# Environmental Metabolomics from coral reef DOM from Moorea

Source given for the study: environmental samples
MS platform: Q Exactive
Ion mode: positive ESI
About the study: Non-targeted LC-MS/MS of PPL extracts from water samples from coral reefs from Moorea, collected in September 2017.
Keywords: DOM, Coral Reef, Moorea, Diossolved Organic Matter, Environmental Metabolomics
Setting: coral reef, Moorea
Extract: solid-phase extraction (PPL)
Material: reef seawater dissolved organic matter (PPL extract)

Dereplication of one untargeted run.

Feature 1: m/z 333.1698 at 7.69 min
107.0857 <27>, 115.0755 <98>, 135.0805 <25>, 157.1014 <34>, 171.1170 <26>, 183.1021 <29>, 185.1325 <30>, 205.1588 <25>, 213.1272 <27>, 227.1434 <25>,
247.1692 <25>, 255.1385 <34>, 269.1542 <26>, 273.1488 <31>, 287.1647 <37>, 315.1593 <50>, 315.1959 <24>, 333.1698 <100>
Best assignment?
Ion formula C19H25O5+; adduct and structure open. (p = 1.00).
Peak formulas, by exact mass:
333.1698 precursor
315.1593 C19H23O4+ loss of H2O
287.1647 C18H23O3+ loss of CH2O2
273.1488 C17H21O3+ loss of C2H4O2
269.1542 C18H21O2+ loss of CH2O2 + H2O
255.1385 C17H19O2+ loss of C2H6O3
247.1692 C16H23O2+ loss of C3H2O3
227.1434 C16H19O+
213.1272 C15H17O+
205.1588 C14H21O+
185.1325 C14H17+
183.1021 C10H15O3+
171.1170 C13H15+
157.1014 C12H13+
135.0805 C9H11O+
115.0755 C6H11O2+
107.0857 C8H11+

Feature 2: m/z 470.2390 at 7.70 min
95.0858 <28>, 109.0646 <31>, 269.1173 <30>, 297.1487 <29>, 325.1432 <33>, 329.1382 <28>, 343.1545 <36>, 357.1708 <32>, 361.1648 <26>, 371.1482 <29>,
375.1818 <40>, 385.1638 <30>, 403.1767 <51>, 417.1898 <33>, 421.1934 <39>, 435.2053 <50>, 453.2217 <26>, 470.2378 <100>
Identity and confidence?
C23H36NO9+; most likely C23H32O9 as [M+NH4]+. No structure assigned. (p = 0.95).
Peak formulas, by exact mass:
470.2378 precursor
417.1898 C23H29O7+ loss of 2 H2O + NH3
403.1767 C22H27O7+ loss of CH9NO2
385.1638 C22H25O6+ loss of CH11NO3
375.1818 C21H27O6+ loss of C2H9NO3
371.1482 C21H23O6+ loss of C2H13NO3
361.1648 C20H25O6+
357.1708 C21H25O5+
343.1545 C20H23O5+
325.1432 C20H21O4+
109.0646 C7H9O+
95.0858 C7H11+

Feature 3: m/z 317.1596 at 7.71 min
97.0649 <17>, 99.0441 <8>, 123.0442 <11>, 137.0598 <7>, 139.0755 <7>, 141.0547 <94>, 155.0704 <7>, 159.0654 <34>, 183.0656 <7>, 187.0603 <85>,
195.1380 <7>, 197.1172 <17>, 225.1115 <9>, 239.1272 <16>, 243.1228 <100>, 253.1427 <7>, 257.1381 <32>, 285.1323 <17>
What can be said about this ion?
Ion formula C15H25O7+; adduct and structure open. (p = 0.99).
Peak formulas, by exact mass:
257.1381 C13H21O5+ loss of C2H4O2
253.1427 C14H21O4+ loss of CH2O2 + H2O
243.1228 C12H19O5+ loss of C3H6O2
239.1272 C13H19O4+ loss of C2H6O3
225.1115 C12H17O4+ loss of C3H8O3
197.1172 C11H17O3+
195.1380 C12H19O2+
187.0603 C8H11O5+
183.0656 C9H11O4+
159.0654 C7H11O4+
155.0704 C8H11O3+
141.0547 C7H9O3+
139.0755 C8H11O2+
137.0598 C8H9O2+
123.0442 C7H7O2+
99.0441 C5H7O2+
97.0649 C6H9O+
